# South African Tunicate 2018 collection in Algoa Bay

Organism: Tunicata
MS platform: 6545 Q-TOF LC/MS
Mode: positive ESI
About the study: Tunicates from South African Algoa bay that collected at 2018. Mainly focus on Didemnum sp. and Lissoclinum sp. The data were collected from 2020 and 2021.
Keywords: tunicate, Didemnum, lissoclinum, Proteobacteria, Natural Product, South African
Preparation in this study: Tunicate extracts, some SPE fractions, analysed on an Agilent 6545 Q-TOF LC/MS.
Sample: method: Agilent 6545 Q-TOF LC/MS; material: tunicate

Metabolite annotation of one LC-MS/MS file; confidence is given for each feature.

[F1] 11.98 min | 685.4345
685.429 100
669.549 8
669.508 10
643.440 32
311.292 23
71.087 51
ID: Unassigned.

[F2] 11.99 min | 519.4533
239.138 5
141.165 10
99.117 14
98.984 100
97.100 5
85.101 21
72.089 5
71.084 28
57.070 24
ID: Ion formula C30H64O4P+; adduct and structure open. Estimated probability 0.99.

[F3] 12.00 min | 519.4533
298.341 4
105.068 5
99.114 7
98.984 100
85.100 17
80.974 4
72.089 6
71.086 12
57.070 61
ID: Ion C30H64O4P+, likely [M+H]+ of C30H63O4P; structure open. Likely class: Organic phosphoric acids and derivatives. Estimated probability 0.94.
Chance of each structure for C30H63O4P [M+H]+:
  0.06 tris(3,7-dimethyloctyl) phosphate, CC(C)CCCC(C)CCOP(=O)(OCCC(C)CCCC(C)C)OCCC(C)CCCC(C)C
  0.05 tris-decyl phosphate, CCCCCCCCCCOP(=O)(OCCCCCCCCCC)OCCCCCCCCCC
  0.89 none of these

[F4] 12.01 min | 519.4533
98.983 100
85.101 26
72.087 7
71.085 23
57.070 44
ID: Ion formula C30H64O4P+; adduct and structure open. Likely class: Organic phosphoric acids and derivatives. Estimated probability 0.99.

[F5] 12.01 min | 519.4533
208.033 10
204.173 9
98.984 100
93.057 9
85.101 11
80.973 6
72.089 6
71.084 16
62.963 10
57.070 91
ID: Ion formula C30H64O4P+; adduct and structure open. Likely class: Organic phosphoric acids and derivatives. Estimated probability 0.99.

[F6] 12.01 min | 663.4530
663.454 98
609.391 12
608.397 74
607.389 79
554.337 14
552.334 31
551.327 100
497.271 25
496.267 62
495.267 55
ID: Fragment formulas: 607.389 C38H56O4P+, 551.327 C34H48O4P+, 495.267 C30H40O4P+. Tris(2,4-di-tert-butylphenyl)phosphate, C42H63O4P, [M+H]+, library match (level 2). SMILES CC(C)(C)c1ccc(OP(=O)(Oc2ccc(C(C)(C)C)cc2C(C)(C)C)Oc2ccc(C(C)(C)C)cc2C(C)(C)C)c(C(C)(C)C)c1

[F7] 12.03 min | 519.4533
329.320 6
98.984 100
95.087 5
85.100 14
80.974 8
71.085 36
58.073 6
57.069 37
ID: Assigned ions: 98.984 H4O4P+, 85.100 C6H13+, 71.085 C5H11+, 57.069 C4H9+. Ion C30H64O4P+, likely [M+H]+ of C30H63O4P; structure open. Estimated probability 0.95.
Chance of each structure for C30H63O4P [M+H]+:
  0.06 tris(3,7-dimethyloctyl) phosphate, CC(C)CCCC(C)CCOP(=O)(OCCC(C)CCCC(C)C)OCCC(C)CCCC(C)C
  0.05 tris-decyl phosphate, CCCCCCCCCCOP(=O)(OCCCCCCCCCC)OCCCCCCCCCC
  0.89 none of these

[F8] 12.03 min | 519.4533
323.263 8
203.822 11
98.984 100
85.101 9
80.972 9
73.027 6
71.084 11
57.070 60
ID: Ion C30H64O4P+, likely [M+H]+ of C30H63O4P; structure open. Estimated probability 0.94.
Chance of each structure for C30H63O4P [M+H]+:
  0.06 tris(3,7-dimethyloctyl) phosphate, CC(C)CCCC(C)CCOP(=O)(OCCC(C)CCCC(C)C)OCCC(C)CCCC(C)C
  0.05 tris-decyl phosphate, CCCCCCCCCCOP(=O)(OCCCCCCCCCC)OCCCCCCCCCC
  0.89 none of these

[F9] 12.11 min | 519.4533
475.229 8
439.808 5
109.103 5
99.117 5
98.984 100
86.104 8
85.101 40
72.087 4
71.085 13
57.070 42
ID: Ion C30H64O4P+, likely [M+H]+ of C30H63O4P; structure open. Estimated probability 0.94.
Chance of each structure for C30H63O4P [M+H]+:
  0.06 tris(3,7-dimethyloctyl) phosphate, CC(C)CCCC(C)CCOP(=O)(OCCC(C)CCCC(C)C)OCCC(C)CCCC(C)C
  0.05 tris-decyl phosphate, CCCCCCCCCCOP(=O)(OCCCCCCCCCC)OCCCCCCCCCC
  0.89 none of these

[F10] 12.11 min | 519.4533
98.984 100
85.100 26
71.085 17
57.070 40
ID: Ion formula C30H64O4P+; adduct and structure open. Estimated probability 0.99.

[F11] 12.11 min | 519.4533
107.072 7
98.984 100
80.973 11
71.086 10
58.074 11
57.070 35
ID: Ion formula C30H64O4P+; adduct and structure open. Estimated probability 0.98.

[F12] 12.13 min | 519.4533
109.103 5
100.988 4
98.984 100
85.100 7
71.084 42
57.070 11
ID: Ion formula C30H64O4P+; adduct and structure open. Estimated probability 0.99.

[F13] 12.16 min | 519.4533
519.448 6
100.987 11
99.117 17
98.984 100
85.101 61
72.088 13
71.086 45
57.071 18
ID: Ion formula C30H64O4P+; adduct and structure open. Estimated probability 0.99.

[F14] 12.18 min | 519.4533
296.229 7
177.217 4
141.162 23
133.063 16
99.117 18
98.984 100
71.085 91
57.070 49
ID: Ion C30H64O4P+, likely [M+H]+ of C30H63O4P; structure open. Estimated probability 0.92.
Chance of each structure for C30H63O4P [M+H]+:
  0.06 tris(3,7-dimethyloctyl) phosphate, CC(C)CCCC(C)CCOP(=O)(OCCC(C)CCCC(C)C)OCCC(C)CCCC(C)C
  0.05 tris-decyl phosphate, CCCCCCCCCCOP(=O)(OCCCCCCCCCC)OCCCCCCCCCC
  0.89 none of these

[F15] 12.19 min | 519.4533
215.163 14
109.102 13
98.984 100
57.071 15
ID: Ion formula C30H64O4P+; adduct and structure open. Likely class: Organic phosphoric acids and derivatives. Estimated probability 0.94.
Chance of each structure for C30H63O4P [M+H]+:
  0.44 tris-decyl phosphate, CCCCCCCCCCOP(=O)(OCCCCCCCCCC)OCCCCCCCCCC
  0.06 dipentadecyl hydrogen phosphate, CCCCCCCCCCCCCCCOP(=O)(O)OCCCCCCCCCCCCCCC
  0.03 C30 phosphomycoketide, CCCCCC(C)CCCC(C)CCCC(C)CCCC(C)CCCC(C)CCCOP(=O)(O)O
  0.47 none of these

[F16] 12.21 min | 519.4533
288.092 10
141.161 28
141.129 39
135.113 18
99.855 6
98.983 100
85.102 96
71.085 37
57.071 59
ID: Ion C30H64O4P+, likely [M+H]+ of C30H63O4P; structure open. Estimated probability 0.92.
Chance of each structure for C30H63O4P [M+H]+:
  0.06 tris(3,7-dimethyloctyl) phosphate, CC(C)CCCC(C)CCOP(=O)(OCCC(C)CCCC(C)C)OCCC(C)CCCC(C)C
  0.05 tris-decyl phosphate, CCCCCCCCCCOP(=O)(OCCCCCCCCCC)OCCCCCCCCCC
  0.89 none of these

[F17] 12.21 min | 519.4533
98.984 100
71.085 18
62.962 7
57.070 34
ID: Fragment formulas: 98.984 H4O4P+, 71.085 C5H11+, 57.070 C4H9+. Ion formula C30H64O4P+; adduct and structure open. Estimated probability 0.98.

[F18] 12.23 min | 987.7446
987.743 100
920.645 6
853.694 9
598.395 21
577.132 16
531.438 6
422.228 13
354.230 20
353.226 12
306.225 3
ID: Unassigned.

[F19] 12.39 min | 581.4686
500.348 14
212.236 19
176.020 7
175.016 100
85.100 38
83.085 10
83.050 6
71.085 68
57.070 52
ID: Ion C35H66O4P+, likely [M+H]+ of C35H65O4P; structure open. Estimated probability 0.91.
Chance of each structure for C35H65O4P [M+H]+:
  0.08 CCCCCCCCCCCCCCCOP(=O)(OCCCCCCCCCCCCCC)Oc1ccccc1 (in silico)
  0.03 CCCCCCCCCCCCCCCCOP(=O)(OCCCCCCCCCCCCC)Oc1ccccc1 (in silico)
  0.89 none of these

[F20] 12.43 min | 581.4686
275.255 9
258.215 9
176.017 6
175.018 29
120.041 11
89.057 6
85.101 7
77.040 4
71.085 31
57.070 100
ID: Main product ions: 71.085 C5H11+, 57.070 C4H9+. Ion formula C35H66O4P+; adduct and structure open. Likely class: Organic phosphoric acids and derivatives. Estimated probability 0.97.

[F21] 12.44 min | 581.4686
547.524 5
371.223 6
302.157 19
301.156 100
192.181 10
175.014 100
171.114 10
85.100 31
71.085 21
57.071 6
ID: Ion C35H66O4P+, likely [M+H]+ of C35H65O4P; structure open. Likely class: Organic phosphoric acids and derivatives. Estimated probability 0.94.
Chance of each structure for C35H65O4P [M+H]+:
  0.26 didecyl (4-nonylphenyl) phosphate, CCCCCCCCCCOP(=O)(OCCCCCCCCCC)Oc1ccc(CCCCCCCCC)cc1
  0.06 CCCCCCCCCc1ccc(OP(=O)(OCCCCCCCC(C)C)OCCCCCCCC(C)C)cc1 (in silico)
  0.03 CCCCCCCCCc1ccc(OP(=O)(OCCC(C)CCCC(C)C)OCCC(C)CCCC(C)C)cc1 (in silico)
  0.65 none of these

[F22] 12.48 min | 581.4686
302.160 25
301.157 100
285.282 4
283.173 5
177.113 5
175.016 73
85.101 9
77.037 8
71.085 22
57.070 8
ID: Peaks explained: 175.016 C6H8O4P+, 71.085 C5H11+. Ion formula C35H66O4P+; adduct and structure open. Estimated probability 0.97.

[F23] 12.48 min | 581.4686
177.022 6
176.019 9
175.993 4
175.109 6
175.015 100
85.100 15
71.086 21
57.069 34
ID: Ion formula C35H66O4P+; adduct and structure open. Estimated probability 0.97.

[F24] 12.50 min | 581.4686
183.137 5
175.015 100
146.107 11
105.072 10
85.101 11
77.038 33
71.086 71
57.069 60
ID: Main product ions: 175.015 C6H8O4P+, 77.038 C6H5+, 71.086 C5H11+, 57.069 C4H9+. Ion formula C35H66O4P+; adduct and structure open. Likely class: Organic phosphoric acids and derivatives. Estimated probability 0.97.

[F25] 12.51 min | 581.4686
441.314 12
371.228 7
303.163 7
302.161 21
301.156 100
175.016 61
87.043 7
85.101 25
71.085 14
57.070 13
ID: Fragment formulas: 301.156 C15H26O4P+, 175.016 C6H8O4P+. Ion C35H66O4P+, likely [M+H]+ of C35H65O4P; structure open. Likely class: Organic phosphoric acids and derivatives. Estimated probability 0.94.
Chance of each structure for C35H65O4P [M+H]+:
  0.26 didecyl (4-nonylphenyl) phosphate, CCCCCCCCCCOP(=O)(OCCCCCCCCCC)Oc1ccc(CCCCCCCCC)cc1
  0.06 CCCCCCCCCc1ccc(OP(=O)(OCCCCCCCC(C)C)OCCCCCCCC(C)C)cc1 (in silico)
  0.03 CCCCCCCCCc1ccc(OP(=O)(OCCC(C)CCCC(C)C)OCCC(C)CCCC(C)C)cc1 (in silico)
  0.65 none of these

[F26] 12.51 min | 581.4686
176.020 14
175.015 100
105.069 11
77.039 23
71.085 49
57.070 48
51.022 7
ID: Assigned ions: 175.015 C6H8O4P+, 77.039 C6H5+, 71.085 C5H11+, 57.070 C4H9+, 51.022 C4H3+. Ion formula C35H66O4P+; adduct and structure open. Estimated probability 0.97.

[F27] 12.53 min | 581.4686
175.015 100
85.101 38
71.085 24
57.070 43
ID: Ion formula C35H66O4P+; adduct and structure open. Likely class: Organic phosphoric acids and derivatives. Estimated probability 0.97.

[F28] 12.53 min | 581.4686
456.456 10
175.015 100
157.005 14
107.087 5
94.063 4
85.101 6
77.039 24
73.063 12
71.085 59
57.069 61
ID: Ion C35H66O4P+, likely [M+H]+ of C35H65O4P; structure open. Estimated probability 0.90.
Chance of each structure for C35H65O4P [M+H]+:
  0.08 CCCCCCCCCCCCCCCOP(=O)(OCCCCCCCCCCCCCC)Oc1ccccc1 (in silico)
  0.03 CCCCCCCCCCCCCCCCOP(=O)(OCCCCCCCCCCCCC)Oc1ccccc1 (in silico)
  0.89 none of these

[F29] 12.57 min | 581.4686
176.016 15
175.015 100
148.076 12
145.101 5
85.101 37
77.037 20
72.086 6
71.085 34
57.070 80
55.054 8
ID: Ion formula C35H66O4P+; adduct and structure open. Likely class: Organic phosphoric acids and derivatives. Estimated probability 0.97.

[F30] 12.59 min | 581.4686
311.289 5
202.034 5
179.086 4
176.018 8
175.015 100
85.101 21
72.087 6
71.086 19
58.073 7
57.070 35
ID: Ion formula C35H66O4P+; adduct and structure open. Estimated probability 0.97.
